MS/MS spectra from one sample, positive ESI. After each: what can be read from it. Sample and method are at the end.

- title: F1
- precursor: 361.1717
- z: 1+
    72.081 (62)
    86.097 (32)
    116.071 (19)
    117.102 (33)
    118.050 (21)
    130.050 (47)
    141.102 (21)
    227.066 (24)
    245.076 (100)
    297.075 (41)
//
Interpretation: Likely formula C14H24N4O7 ([M+H]+, ion C14H25N4O7+). (p = 0.92). It comes off at 41 s.
Peak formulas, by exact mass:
- 72.081 C4H10N+
- 86.097 C5H12N+
- 116.071 C5H10NO2+
- 117.102 C5H13N2O+
- 118.050 C4H8NO3+
- 130.050 C5H8NO3+
- 141.102 C7H13N2O+
- 227.066 C9H11N2O5+ (C5H14N2O2 lost)
- 245.076 C9H13N2O6+ (C5H12N2O lost)

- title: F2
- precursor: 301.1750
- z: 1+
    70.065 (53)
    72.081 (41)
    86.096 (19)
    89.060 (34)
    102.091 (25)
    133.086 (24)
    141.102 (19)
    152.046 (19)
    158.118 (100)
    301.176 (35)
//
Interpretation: Likely formula C14H24N2O5 ([M+H]+, ion C14H25N2O5+). (p = 0.93). It comes off at 44 s.
Peak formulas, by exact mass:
- 70.065 C4H8N+
- 72.081 C4H10N+
- 86.096 C5H12N+
- 89.060 C4H9O2+
- 102.091 C5H12NO+ (C9H13NO4 lost)
- 141.102 C7H13N2O+ (C7H12O4 lost)
- 158.118 C8H16NO2+ (C6H9NO3 lost)
- 301.176 C14H25N2O5+ (precursor)

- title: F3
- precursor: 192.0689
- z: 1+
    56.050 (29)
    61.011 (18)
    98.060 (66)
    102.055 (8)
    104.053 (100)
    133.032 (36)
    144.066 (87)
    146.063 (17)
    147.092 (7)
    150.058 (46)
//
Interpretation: C7H13NO3S, seen as [M+H]+. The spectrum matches N-acetyl-dl-methionine, CSCCC(NC(C)=O)C(=O)O (MSI level 2). Could also be CCCC(=O)NC(CS)C(=O)O. It comes off at 44 s.
Peak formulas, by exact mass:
- 56.050 C3H6N+ (C4H8O3S lost)
- 61.011 C2H5S+ (C5H9NO3 lost)
- 98.060 C5H8NO+ (C2H6O2S lost)
- 102.055 C4H8NO2+ (C3H6OS lost)
- 104.053 C4H10NS+ (C3H4O3 lost)
- 133.032 C5H9O2S+ (C2H5NO lost)
- 144.066 C6H10NO3+ (CH4S lost)
- 146.063 C6H12NOS+ (CH2O2 lost)
- 150.058 C5H12NO2S+ (C2H2O lost)

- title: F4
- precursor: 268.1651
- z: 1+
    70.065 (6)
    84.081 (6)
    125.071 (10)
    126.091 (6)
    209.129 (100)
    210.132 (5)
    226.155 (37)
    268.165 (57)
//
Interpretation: Likely formula C13H21N3O3 ([M+H]+, ion C13H22N3O3+). (p = 0.94). It comes off at 58 s.
Structure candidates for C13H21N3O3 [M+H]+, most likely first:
- CC(=O)NCCCCC1NC(=O)C2CCCN2C1=O (in silico), p=0.21
- something else, p=0.79
Peak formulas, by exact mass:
- 70.065 C4H8N+ (C9H14N2O3 lost)
- 84.081 C5H10N+ (C8H12N2O3 lost)
- 125.071 C6H9N2O+ (C7H13NO2 lost)
- 126.091 C7H12NO+ (C6H10N2O2 lost)
- 209.129 C11H17N2O2+ (C2H5NO lost)
- 226.155 C11H20N3O2+ (C2H2O lost)
- 268.165 C13H22N3O3+ (precursor)

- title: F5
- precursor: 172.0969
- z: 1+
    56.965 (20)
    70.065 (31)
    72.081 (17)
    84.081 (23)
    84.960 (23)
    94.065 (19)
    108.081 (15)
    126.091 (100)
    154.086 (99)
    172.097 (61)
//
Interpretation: Likely formula C8H13NO3 ([M+H]+, ion C8H14NO3+). (p = 0.92). It comes off at 61 s.
Peak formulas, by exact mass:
- 70.065 C4H8N+ (C4H6O3 lost)
- 72.081 C4H10N+ (C4H4O3 lost)
- 84.081 C5H10N+ (C3H4O3 lost)
- 94.065 C6H8N+ (C2H6O3 lost)
- 108.081 C7H10N+ (CH2O2 + H2O lost)
- 126.091 C7H12NO+ (CH2O2 lost)
- 154.086 C8H12NO2+ (H2O lost)
- 172.097 C8H14NO3+ (precursor)

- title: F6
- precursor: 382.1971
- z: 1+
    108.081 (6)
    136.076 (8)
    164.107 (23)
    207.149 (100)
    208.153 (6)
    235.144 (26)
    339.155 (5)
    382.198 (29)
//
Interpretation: Ion formula probably C18H28N3O6+. (p = 0.69). It comes off at 64 s.
Peak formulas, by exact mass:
- 108.081 C7H10N+
- 136.076 C8H10NO+
- 164.107 C10H14NO+
- 207.149 C12H19N2O+ (C6H9NO5 lost)
- 235.144 C13H19N2O2+ (C5H9NO4 lost)
- 339.155 C16H23N2O6+ (C2H5N lost)
- 382.198 C18H28N3O6+ (precursor)

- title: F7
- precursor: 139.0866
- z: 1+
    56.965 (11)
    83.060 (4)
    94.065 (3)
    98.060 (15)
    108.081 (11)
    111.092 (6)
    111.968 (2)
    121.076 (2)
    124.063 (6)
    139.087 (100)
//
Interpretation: Ion formula C7H11N2O+; adduct and structure open. (p = 1.00). It comes off at 67 s.
Peak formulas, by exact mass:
- 83.060 C4H7N2+ (C3H4O lost)
- 94.065 C6H8N+ (CH3NO lost)
- 98.060 C5H8NO+ (C2H3N lost)
- 111.092 C6H11N2+ (CO lost)
- 121.076 C7H9N2+ (H2O lost)
- 124.063 C6H8N2O+•
- 139.087 C7H11N2O+ (precursor)

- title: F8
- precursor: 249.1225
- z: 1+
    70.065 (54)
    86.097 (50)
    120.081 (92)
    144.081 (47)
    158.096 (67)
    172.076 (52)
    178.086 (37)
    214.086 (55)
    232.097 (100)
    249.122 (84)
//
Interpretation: Ion formula C13H17N2O3+; adduct and structure open. (p = 0.99). It comes off at 67 s.
Peak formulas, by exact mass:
- 70.065 C4H8N+ (C9H9NO3 lost)
- 86.097 C5H12N+ (C8H5NO3 lost)
- 120.081 C8H10N+ (C5H7NO3 lost)
- 144.081 C10H10N+ (C3H7NO3 lost)
- 158.096 C11H12N+ (C2H5NO3 lost)
- 172.076 C11H10NO+ (C2H7NO2 lost)
- 178.086 C10H12NO2+ (C3H5NO lost)
- 214.086 C13H12NO2+ (H2O + NH3 lost)
- 232.097 C13H14NO3+ (NH3 lost)
- 249.122 C13H17N2O3+ (precursor)

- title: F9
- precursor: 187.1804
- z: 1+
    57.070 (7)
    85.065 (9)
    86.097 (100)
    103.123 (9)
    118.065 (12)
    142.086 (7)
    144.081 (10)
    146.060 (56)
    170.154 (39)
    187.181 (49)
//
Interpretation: Likely formula C10H22N2O ([M+H]+, ion C10H23N2O+). (p = 0.99). It comes off at 68 s.
Structure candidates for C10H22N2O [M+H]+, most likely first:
- C5:0 Cadaverine, CCCCC(=O)NCCCCCN (in silico), p=0.08
- N-(5-aminopentyl)-3-methylbutanamide, CC(C)CC(=O)NCCCCCN (in silico), p=0.04
- something else, p=0.88
Peak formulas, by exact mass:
- 57.070 C4H9+ (C6H14N2O lost)
- 85.065 C5H9O+ (C5H14N2 lost)
- 86.097 C5H12N+ (C5H11NO lost)
- 103.123 C5H15N2+ (C5H8O lost)
- 170.154 C10H20NO+ (NH3 lost)
- 187.181 C10H23N2O+ (precursor)

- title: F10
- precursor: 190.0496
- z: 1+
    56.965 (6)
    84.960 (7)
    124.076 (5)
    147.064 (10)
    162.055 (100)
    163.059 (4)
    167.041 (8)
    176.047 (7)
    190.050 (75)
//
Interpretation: Likely formula C10H7NO3 ([M+H]+, ion C10H8NO3+). (p = 0.97). It comes off at 68 s.
Structure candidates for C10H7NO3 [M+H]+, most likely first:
- Kynurenic acid, O=C(O)c1cc(=O)c2ccccc2[nH]1, p=0.35
- (8-hydroxyquinolin-2-yl) formate, O=COc1ccc2cccc(O)c2n1, p=0.08
- 8-hydroxy-2-quinolinecarboxylic acid, O=C(O)c1ccc2cccc(O)c2n1, p=0.04
- something else, p=0.53
Peak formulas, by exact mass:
- 162.055 C9H8NO2+ (CO lost)
- 190.050 C10H8NO3+ (precursor)

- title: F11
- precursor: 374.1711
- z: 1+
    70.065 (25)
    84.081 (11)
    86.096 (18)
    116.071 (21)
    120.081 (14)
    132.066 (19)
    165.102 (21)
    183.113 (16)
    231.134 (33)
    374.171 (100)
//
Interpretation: Likely formula C19H23N3O5 ([M+H]+, ion C19H24N3O5+). (p = 0.82). It comes off at 80 s.
Peak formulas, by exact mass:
- 70.065 C4H8N+
- 84.081 C5H10N+
- 86.096 C5H12N+
- 116.071 C5H10NO2+
- 120.081 C8H10N+
- 132.066 C5H10NO3+
- 165.102 C9H13N2O+
- 183.113 C9H15N2O2+ (C10H9NO3 lost)
- 231.134 C10H19N2O4+ (C9H5NO lost)
- 374.171 C19H24N3O5+ (precursor)

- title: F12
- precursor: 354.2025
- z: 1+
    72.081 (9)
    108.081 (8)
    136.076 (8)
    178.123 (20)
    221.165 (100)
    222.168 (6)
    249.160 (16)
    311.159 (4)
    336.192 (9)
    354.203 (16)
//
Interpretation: Ion formula probably C17H28N3O5+. (p = 0.73). It comes off at 85 s.
Peak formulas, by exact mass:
- 72.081 C4H10N+
- 108.081 C7H10N+
- 136.076 C8H10NO+
- 178.123 C11H16NO+ (C6H12N2O4 lost)
- 221.165 C13H21N2O+ (C4H7NO4 lost)
- 249.160 C14H21N2O2+ (C3H7NO3 lost)
- 311.159 C15H23N2O5+ (C2H5N lost)
- 336.192 C17H26N3O4+ (H2O lost)
- 354.203 C17H28N3O5+ (precursor)

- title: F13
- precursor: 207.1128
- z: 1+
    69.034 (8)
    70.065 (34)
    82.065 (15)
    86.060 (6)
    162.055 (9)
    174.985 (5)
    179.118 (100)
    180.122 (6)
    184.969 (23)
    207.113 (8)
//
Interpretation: Ion formula C11H15N2O2+; adduct and structure open. (p = 0.94). It comes off at 86 s.
Peak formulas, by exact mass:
- 69.034 C4H5O+ (C7H10N2O lost)
- 70.065 C4H8N+ (C7H7NO2 lost)
- 82.065 C5H8N+ (C6H7NO2 lost)
- 86.060 C4H8NO+ (C7H7NO lost)
- 162.055 C9H8NO2+ (C2H7N lost)
- 179.118 C10H15N2O+ (CO lost)
- 207.113 C11H15N2O2+ (precursor)

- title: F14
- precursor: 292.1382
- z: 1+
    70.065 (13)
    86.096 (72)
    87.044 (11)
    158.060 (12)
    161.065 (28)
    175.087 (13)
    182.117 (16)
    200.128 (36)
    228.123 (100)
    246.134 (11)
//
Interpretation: Likely formula C12H21NO7 ([M+H]+, ion C12H22NO7+). (p = 0.99). It comes off at 88 s.
Peak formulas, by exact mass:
- 70.065 C4H8N+
- 86.096 C5H12N+
- 87.044 C4H7O2+
- 158.060 C10H8NO+ (C2H14O6 lost)
- 182.117 C10H16NO2+ (C2H6O5 lost)
- 200.128 C10H18NO3+ (C2H4O4 lost)
- 228.123 C11H18NO4+ (CH2O2 + H2O lost)
- 246.134 C11H20NO5+ (CH2O2 lost)

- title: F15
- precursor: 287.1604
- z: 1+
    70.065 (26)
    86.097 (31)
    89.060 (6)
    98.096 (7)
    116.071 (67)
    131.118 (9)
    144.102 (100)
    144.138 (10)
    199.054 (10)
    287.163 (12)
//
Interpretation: Likely formula C13H22N2O5 ([M+H]+, ion C13H23N2O5+). (p = 0.94). It comes off at 89 s.
Peak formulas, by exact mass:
- 70.065 C4H8N+
- 86.097 C5H12N+
- 89.060 C4H9O2+ (C9H14N2O3 lost)
- 98.096 C6H12N+ (C7H11NO5 lost)
- 116.071 C5H10NO2+ (C8H13NO3 lost)
- 131.118 C6H15N2O+ (C7H8O4 lost)
- 144.102 C7H14NO2+ (C6H9NO3 lost)
- 144.138 C8H18NO+ (C5H5NO4 lost)
- 287.163 C13H23N2O5+ (precursor)

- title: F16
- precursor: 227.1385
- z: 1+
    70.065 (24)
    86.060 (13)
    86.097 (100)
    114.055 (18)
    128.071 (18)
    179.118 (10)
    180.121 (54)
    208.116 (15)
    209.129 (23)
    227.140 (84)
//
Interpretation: Ion formula C11H19N2O3+; adduct and structure open. (p = 0.98). It comes off at 89 s.
Peak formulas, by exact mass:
- 70.065 C4H8N+ (C7H11NO3 lost)
- 86.060 C4H8NO+ (C7H11NO2 lost)
- 86.097 C5H12N+ (C6H7NO3 lost)
- 114.055 C5H8NO2+ (C6H11NO lost)
- 128.071 C6H10NO2+ (C5H9NO lost)
- 179.118 C10H15N2O+ (CH4O2 lost)
- 209.129 C11H17N2O2+ (H2O lost)
- 227.140 C11H19N2O3+ (precursor)

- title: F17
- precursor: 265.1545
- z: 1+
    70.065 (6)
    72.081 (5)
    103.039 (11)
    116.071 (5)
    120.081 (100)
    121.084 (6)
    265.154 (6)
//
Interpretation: [M+H]+, C14H20N2O3, CC(C)C(NC(=O)C(N)Cc1ccccc1)C(=O)O, Phenylalanylvaline [level 2] Isomers are not excluded. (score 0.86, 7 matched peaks). It comes off at 101 s.
Peak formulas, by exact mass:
- 70.065 C4H8N+ (C10H13NO3 lost)
- 72.081 C4H10N+ valine immonium
- 120.081 C8H10N+ phenylalanine immonium
- 265.154 C14H21N2O3+ (precursor)

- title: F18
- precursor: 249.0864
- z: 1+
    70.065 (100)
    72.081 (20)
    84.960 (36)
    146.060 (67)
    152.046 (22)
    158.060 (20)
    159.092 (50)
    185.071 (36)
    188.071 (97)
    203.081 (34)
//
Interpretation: Likely formula C12H12N2O4 ([M+H]+, ion C12H13N2O4+). (p = 0.93). It comes off at 104 s.
Structure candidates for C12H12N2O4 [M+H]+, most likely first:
- 2-(carboxyamino)-3-(1H-indol-3-yl)propanoic acid, O=C(O)NC(Cc1c[nH]c2ccccc12)C(=O)O, p=0.21
- 2-formamido-3-(5-hydroxy-1H-indol-3-yl)propanoic acid, O=CNC(Cc1c[nH]c2ccc(O)cc12)C(=O)O, p=0.04
- O=C(O)C(=O)NCCc1c[nH]c2ccc(O)cc12 (in silico), p=0.03
- something else, p=0.72
Peak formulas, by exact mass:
- 70.065 C4H8N+ (C8H5NO4 lost)
- 146.060 C9H8NO+ (C3H5NO3 lost)
- 158.060 C10H8NO+ (C2H5NO3 lost)
- 159.092 C10H11N2+ (C2H2O4 lost)
- 185.071 C11H9N2O+ (CH2O2 + H2O lost)
- 188.071 C11H10NO2+ (CH3NO2 lost)
- 203.081 C11H11N2O2+ (CH2O2 lost)

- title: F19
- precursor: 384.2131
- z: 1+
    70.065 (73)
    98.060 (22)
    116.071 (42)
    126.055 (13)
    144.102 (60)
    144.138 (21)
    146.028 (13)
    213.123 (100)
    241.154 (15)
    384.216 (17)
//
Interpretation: Likely formula C18H29N3O6 ([M+H]+, ion C18H30N3O6+). (p = 0.95). It comes off at 104 s.
Structure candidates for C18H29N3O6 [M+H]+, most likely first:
- CC(O)C(=O)NC(C(=O)N1CCCC1C(=O)N1CCCC1C(=O)O)C(C)C (in silico), p=0.10
- something else, p=0.90
Peak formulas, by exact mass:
- 70.065 C4H8N+
- 98.060 C5H8NO+
- 116.071 C5H10NO2+
- 126.055 C6H8NO2+
- 144.102 C7H14NO2+
- 144.138 C8H18NO+
- 213.123 C10H17N2O3+ (C8H13NO3 lost)
- 241.154 C12H21N2O3+ (C6H9NO3 lost)
- 384.216 C18H30N3O6+ (precursor)

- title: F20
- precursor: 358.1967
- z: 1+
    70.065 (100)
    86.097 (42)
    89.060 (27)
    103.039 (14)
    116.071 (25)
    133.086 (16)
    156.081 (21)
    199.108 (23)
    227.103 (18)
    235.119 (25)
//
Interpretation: Likely formula C16H27N3O6 ([M+H]+, ion C16H28N3O6+). (p = 1.00). It comes off at 107 s.
Peak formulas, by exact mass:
- 70.065 C4H8N+
- 86.097 C5H12N+
- 89.060 C4H9O2+
- 103.039 C4H7O3+
- 116.071 C5H10NO2+
- 156.081 C11H10N+
- 199.108 C9H15N2O3+ (C7H13NO3 lost)
- 227.103 C10H15N2O4+ (C6H13NO2 lost)

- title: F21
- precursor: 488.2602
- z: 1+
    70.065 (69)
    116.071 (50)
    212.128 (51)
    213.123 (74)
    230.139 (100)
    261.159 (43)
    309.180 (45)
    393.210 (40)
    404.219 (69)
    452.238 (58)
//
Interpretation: Likely formula C22H37N3O9 ([M+H]+, ion C22H38N3O9+). (p = 0.98). It comes off at 109 s.
Structure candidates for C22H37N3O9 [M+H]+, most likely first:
- CC(C)CC(NCC(=O)C(O)C(O)C(O)CO)C(=O)N1CCCC1C(=O)N1CCCC1C(=O)O (in silico), p=0.12
- CCC(C)C(NCC(=O)C(O)C(O)C(O)CO)C(=O)N1CCCC1C(=O)N1CCCC1C(=O)O (in silico), p=0.04
- something else, p=0.84
Peak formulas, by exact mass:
- 70.065 C4H8N+
- 116.071 C5H10NO2+
- 212.128 C11H18NO3+
- 213.123 C10H17N2O3+
- 230.139 C11H20NO4+
- 261.159 C15H21N2O2+
- 309.180 C16H25N2O4+ (C6H13NO5 lost)
- 404.219 C21H30N3O5+ (CH8O4 lost)
- 452.238 C22H34N3O7+ (2 H2O lost)

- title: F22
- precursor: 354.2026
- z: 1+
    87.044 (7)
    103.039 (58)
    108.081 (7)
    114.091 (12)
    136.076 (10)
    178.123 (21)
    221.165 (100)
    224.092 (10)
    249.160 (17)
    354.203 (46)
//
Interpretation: Ion formula probably C17H28N3O5+. (p = 0.57). It comes off at 118 s.
Peak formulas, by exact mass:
- 87.044 C4H7O2+
- 103.039 C4H7O3+
- 108.081 C7H10N+
- 114.091 C6H12NO+
- 136.076 C8H10NO+
- 178.123 C11H16NO+ (C6H12N2O4 lost)
- 221.165 C13H21N2O+ (C4H7NO4 lost)
- 224.092 C11H14NO4+ (C6H14N2O lost)
- 249.160 C14H21N2O2+ (C3H7NO3 lost)
- 354.203 C17H28N3O5+ (precursor)

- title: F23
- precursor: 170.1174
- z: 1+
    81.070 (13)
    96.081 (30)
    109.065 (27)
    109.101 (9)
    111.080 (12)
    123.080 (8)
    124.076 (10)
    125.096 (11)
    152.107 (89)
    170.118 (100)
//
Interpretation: Likely formula C9H15NO2 ([M+H]+, ion C9H16NO2+). (p = 0.81). It comes off at 128 s.
Peak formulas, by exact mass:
- 81.070 C6H9+ (C3H7NO2 lost)
- 96.081 C6H10N+ (C3H6O2 lost)
- 109.065 C7H9O+ (C2H7NO lost)
- 109.101 C8H13+ (CH3NO2 lost)
- 111.080 C7H11O+ (C2H5NO lost)
- 123.080 C8H11O+ (CH5NO lost)
- 124.076 C7H10NO+ (C2H6O lost)
- 125.096 C8H13O+ (CH3NO lost)
- 152.107 C9H14NO+ (H2O lost)
- 170.118 C9H16NO2+ (precursor)

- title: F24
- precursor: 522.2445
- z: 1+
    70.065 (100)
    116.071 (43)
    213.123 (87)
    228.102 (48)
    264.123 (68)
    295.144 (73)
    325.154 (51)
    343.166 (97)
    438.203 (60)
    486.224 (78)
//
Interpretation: Likely formula C25H35N3O9 ([M+H]+, ion C25H36N3O9+). (p = 0.91). It comes off at 135 s.
Structure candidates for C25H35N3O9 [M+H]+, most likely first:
- O=C(CNC(Cc1ccccc1)C(=O)N1CCCC1C(=O)N1CCCC1C(=O)O)C(O)C(O)C(O)CO (in silico), p=0.14
- O=C(O)C1CCCN1C(=O)C1CCCN1C(=O)C(Cc1ccccc1)NCC1(O)OC(CO)C(O)C1O (in silico), p=0.04
- something else, p=0.82
Peak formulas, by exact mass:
- 70.065 C4H8N+
- 116.071 C5H10NO2+
- 213.123 C10H17N2O3+
- 228.102 C14H14NO2+
- 264.123 C14H18NO4+
- 295.144 C18H19N2O2+
- 325.154 C19H21N2O3+ (C6H15NO6 lost)
- 343.166 C19H23N2O4+ (C6H13NO5 lost)
- 438.203 C24H28N3O5+ (CH8O4 lost)
- 486.224 C25H32N3O7+ (2 H2O lost)

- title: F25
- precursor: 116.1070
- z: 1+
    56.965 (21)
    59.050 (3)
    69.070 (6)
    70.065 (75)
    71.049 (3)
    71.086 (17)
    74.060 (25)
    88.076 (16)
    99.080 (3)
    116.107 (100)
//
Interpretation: Ion formula C6H14NO+; adduct and structure open. (p = 1.00). It comes off at 135 s.
Peak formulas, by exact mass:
- 59.050 C3H7O+ (C3H7N lost)
- 69.070 C5H9+ (CH5NO lost)
- 70.065 C4H8N+ (C2H6O lost)
- 71.049 C4H7O+ (C2H7N lost)
- 71.086 C5H11+ (CH3NO lost)
- 74.060 C3H8NO+ (C3H6 lost)
- 88.076 C4H10NO+ (C2H4 lost)
- 99.080 C6H11O+ (NH3 lost)
- 116.107 C6H14NO+ (precursor)

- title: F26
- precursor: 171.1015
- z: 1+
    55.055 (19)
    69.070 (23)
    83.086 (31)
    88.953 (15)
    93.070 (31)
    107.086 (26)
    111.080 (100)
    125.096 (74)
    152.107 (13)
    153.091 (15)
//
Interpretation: Ion formula C9H15O3+; adduct and structure open. (p = 1.00). It comes off at 137 s.
Peak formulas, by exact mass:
- 55.055 C4H7+ (C5H8O3 lost)
- 69.070 C5H9+ (C4H6O3 lost)
- 83.086 C6H11+ (C3H4O3 lost)
- 93.070 C7H9+ (C2H6O3 lost)
- 107.086 C8H11+ (CH2O2 + H2O lost)
- 111.080 C7H11O+ (C2H4O2 lost)
- 125.096 C8H13O+ (CH2O2 lost)
- 153.091 C9H13O2+ (H2O lost)

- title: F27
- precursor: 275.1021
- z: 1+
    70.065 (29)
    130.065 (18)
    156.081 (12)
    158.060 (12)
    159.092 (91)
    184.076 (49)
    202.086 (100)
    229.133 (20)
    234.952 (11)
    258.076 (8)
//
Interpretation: Ion C14H15N2O4+; neutral C14H14N2O4, RDBE 9; structure open. It comes off at 140 s.
Peak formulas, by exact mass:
- 70.065 C4H8N+
- 130.065 C9H8N+ (C5H7NO4 lost)
- 156.081 C11H10N+ (C3H5NO4 lost)
- 158.060 C10H8NO+ (C4H7NO3 lost)
- 159.092 C10H11N2+ (C4H4O4 lost)
- 184.076 C12H10NO+ (C2H5NO3 lost)
- 202.086 C12H12NO2+ (C2H3NO2 lost)
- 258.076 C14H12NO4+ (NH3 lost)

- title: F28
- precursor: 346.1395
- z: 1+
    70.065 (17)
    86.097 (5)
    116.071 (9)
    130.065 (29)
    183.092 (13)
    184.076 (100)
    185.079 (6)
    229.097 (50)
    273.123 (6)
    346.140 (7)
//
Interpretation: Formula C17H19N3O5 ([M+H]+), rings plus double bonds: 10. No structure assigned. It comes off at 142 s.
Peak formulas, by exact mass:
- 70.065 C4H8N+
- 86.097 C5H12N+
- 116.071 C5H10NO2+
- 130.065 C9H8N+
- 183.092 C12H11N2+ (C5H9NO5 lost)
- 184.076 C12H10NO+ (C5H10N2O4 lost)
- 229.097 C13H13N2O2+ (C4H7NO3 lost)
- 273.123 C15H17N2O3+ (C2H3NO2 lost)
- 346.140 C17H20N3O5+ (precursor)

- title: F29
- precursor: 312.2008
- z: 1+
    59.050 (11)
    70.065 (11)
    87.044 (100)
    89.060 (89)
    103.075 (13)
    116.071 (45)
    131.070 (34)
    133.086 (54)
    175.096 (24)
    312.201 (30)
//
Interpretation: Ion formula C13H30NO7+; adduct and structure open. (p = 1.00). It comes off at 150 s.
Peak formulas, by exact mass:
- 59.050 C3H7O+
- 87.044 C4H7O2+
- 89.060 C4H9O2+
- 103.075 C5H11O2+
- 131.070 C6H11O3+ (C7H19NO4 lost)
- 312.201 C13H30NO7+ (precursor)

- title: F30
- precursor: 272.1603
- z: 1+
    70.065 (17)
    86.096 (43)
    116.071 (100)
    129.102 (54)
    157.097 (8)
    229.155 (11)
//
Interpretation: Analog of Valylproline (CC(C)C(N)C(=O)N1CCCC1C(=O)O); mass difference +57.0215, +C2H3NO. Ion C12H22N3O4+, neutral C12H21N3O4. The formula is firmer than the structure. It comes off at 152 s.
Peak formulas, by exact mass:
- 70.065 C4H8N+
- 86.096 C5H12N+ (C7H10N2O4 lost)
- 116.071 C5H10NO2+ (C7H12N2O2 lost)
- 129.102 C6H13N2O+ (C6H9NO3 lost)

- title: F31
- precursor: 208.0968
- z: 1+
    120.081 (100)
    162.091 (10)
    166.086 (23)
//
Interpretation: [M+H]+ of N-acetylphenylalanine (C11H13NO3); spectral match. C(=O)(O)C(Cc1ccccc1)NC(C)=O. It comes off at 154 s.
Peak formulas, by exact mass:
- 120.081 C8H10N+ phenylalanine immonium
- 162.091 C10H12NO+ (CH2O2 lost)
- 166.086 C9H12NO2+ (C2H2O lost)

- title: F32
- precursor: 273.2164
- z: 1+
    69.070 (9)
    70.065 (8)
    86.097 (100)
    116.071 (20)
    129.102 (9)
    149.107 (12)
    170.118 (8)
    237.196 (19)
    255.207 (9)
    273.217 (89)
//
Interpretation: Likely formula C14H28N2O3 ([M+H]+, ion C14H29N2O3+). Class: Fatty Acyls. (p = 0.95). It comes off at 155 s.
Structure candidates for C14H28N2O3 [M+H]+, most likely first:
- NCCCCCNC(=O)CCCCCCCC(=O)O (in silico), p=0.20
- something else, p=0.80
Peak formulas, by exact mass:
- 69.070 C5H9+
- 70.065 C4H8N+
- 86.097 C5H12N+ (C9H17NO3 lost)
- 116.071 C5H10NO2+ (C9H19NO lost)
- 129.102 C6H13N2O+ (C8H16O2 lost)
- 149.107 C9H13N2+ (C5H16O3 lost)
- 170.118 C9H16NO2+ (C5H13NO lost)
- 237.196 C14H25N2O+ (2 H2O lost)
- 255.207 C14H27N2O2+ (H2O lost)
- 273.217 C14H29N2O3+ (precursor)

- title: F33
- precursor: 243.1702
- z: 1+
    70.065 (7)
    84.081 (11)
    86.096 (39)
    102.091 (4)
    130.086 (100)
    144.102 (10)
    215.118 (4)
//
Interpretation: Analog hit: H-Ile-Pro-OH | CCC(C)C(N)C(=O)N1CCCC1C(=O)O | [M+H]+ | delta +14.0157 | +CH2. That gives C12H22N2O3 ([M+H]+). Most simply one more CH2 (methylated form or homolog), position undetermined. Treat the relationship as a lead only. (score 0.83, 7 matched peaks). It comes off at 160 s.
Peak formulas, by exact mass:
- 70.065 C4H8N+ (C8H15NO3 lost)
- 84.081 C5H10N+ (C7H13NO3 lost)
- 86.096 C5H12N+ (C7H11NO3 lost)
- 130.086 C6H12NO2+ (C6H11NO lost)

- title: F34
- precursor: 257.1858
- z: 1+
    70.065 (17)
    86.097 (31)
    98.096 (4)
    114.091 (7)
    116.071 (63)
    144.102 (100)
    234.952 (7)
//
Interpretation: Likely formula C13H24N2O3 ([M+H]+, ion C13H25N2O3+). Class: Carboxylic acids and derivatives. (p = 0.88). It comes off at 161 s.
Peak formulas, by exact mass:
- 70.065 C4H8N+ (C9H17NO3 lost)
- 86.097 C5H12N+ (C8H13NO3 lost)
- 98.096 C6H12N+ (C7H13NO3 lost)
- 114.091 C6H12NO+ (C7H13NO2 lost)
- 116.071 C5H10NO2+ (C8H15NO lost)
- 144.102 C7H14NO2+ (C6H11NO lost)

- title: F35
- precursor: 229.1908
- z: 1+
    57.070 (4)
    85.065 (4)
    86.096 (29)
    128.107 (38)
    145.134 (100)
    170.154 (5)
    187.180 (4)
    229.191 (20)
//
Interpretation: Likely formula C12H24N2O2 ([M+H]+, ion C12H25N2O2+). Class: Carboximidic acids and derivatives. (p = 0.99). It comes off at 163 s.
Structure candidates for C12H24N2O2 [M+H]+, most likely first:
- CCCCC(=O)NCCCCCNC(C)=O (in silico), p=0.16
- CC(=O)NCCCCCNC(=O)CC(C)C (in silico), p=0.07
- something else, p=0.77
Peak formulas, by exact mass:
- 57.070 C4H9+ (C8H16N2O2 lost)
- 85.065 C5H9O+ (C7H16N2O lost)
- 86.096 C5H12N+ (C7H13NO2 lost)
- 128.107 C7H14NO+ (C5H11NO lost)
- 145.134 C7H17N2O+ (C5H8O lost)
- 170.154 C10H20NO+ (C2H5NO lost)
- 187.180 C10H23N2O+ (C2H2O lost)
- 229.191 C12H25N2O2+ (precursor)

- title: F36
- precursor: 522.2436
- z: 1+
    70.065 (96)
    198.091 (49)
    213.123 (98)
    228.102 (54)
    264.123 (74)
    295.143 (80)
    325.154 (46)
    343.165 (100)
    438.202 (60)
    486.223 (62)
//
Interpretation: Likely formula C25H35N3O9 ([M+H]+, ion C25H36N3O9+). (p = 0.91). It comes off at 165 s.
Structure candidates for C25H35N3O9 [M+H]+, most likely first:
- O=C(CNC(Cc1ccccc1)C(=O)N1CCCC1C(=O)N1CCCC1C(=O)O)C(O)C(O)C(O)CO (in silico), p=0.14
- O=C(O)C1CCCN1C(=O)C1CCCN1C(=O)C(Cc1ccccc1)NCC1(O)OC(CO)C(O)C1O (in silico), p=0.04
- something else, p=0.82
Peak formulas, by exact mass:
- 70.065 C4H8N+
- 198.091 C13H12NO+
- 213.123 C10H17N2O3+
- 228.102 C14H14NO2+
- 264.123 C14H18NO4+
- 295.143 C18H19N2O2+
- 325.154 C19H21N2O3+ (C6H15NO6 lost)
- 343.165 C19H23N2O4+ (C6H13NO5 lost)
- 438.202 C24H28N3O5+ (CH8O4 lost)
- 486.223 C25H32N3O7+ (2 H2O lost)

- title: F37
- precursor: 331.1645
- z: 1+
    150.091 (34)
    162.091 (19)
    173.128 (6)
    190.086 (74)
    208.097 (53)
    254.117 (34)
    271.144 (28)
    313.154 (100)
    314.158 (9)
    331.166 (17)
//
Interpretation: Likely formula C18H22N2O4 ([M+H]+, ion C18H23N2O4+). (p = 0.97). It comes off at 168 s.
Peak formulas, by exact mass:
- 150.091 C9H12NO+ (C9H11NO3 lost)
- 162.091 C10H12NO+ (C8H11NO3 lost)
- 173.128 C8H17N2O2+ (C10H6O2 lost)
- 190.086 C11H12NO2+ (C7H11NO2 lost)
- 208.097 C11H14NO3+ (C7H9NO lost)
- 254.117 C16H16NO2+ (C2H7NO2 lost)
- 271.144 C16H19N2O2+ (C2H4O2 lost)
- 313.154 C18H21N2O3+ (H2O lost)
- 331.166 C18H23N2O4+ (precursor)

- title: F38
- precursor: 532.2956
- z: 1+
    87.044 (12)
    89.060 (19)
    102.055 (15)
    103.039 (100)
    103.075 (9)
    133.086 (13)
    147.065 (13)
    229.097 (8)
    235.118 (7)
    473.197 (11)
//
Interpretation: Likely formula C22H42O13 ([M+NH4]+, ion C22H46NO13+). Class: Carboxylic acids and derivatives. (p = 0.95). It comes off at 168 s.
Structure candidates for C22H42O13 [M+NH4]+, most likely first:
- COC(=O)CCOCCOCCOCCOCCOCCOCCOCCOCCOCC(=O)O, p=0.21
- O=CCOCCOCCOCCOCCOCCOCCOCCOCCOCCOCC(=O)O, p=0.18
- COC(=O)COCCOCCOCCOCCOCCOCCOCCOCCOCC(=O)OC, p=0.06
- CC(=O)OCCOCCOCCOCCOCCOCCOCCOCCOCCOCC(=O)O, p=0.06
- something else, p=0.49
Peak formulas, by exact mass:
- 87.044 C4H7O2+
- 89.060 C4H9O2+
- 103.039 C4H7O3+
- 103.075 C5H11O2+
- 147.065 C6H11O4+
- 235.118 C10H19O6+

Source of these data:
Species: Homo sapiens
Instrument: Q Exactive
Study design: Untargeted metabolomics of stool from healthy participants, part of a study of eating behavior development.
Clinical group: healthy
Material: stool
Extract: ethanol-water (9:1)
Method: C18 RP-UHPLC, Q Exactive, positive mode
Project: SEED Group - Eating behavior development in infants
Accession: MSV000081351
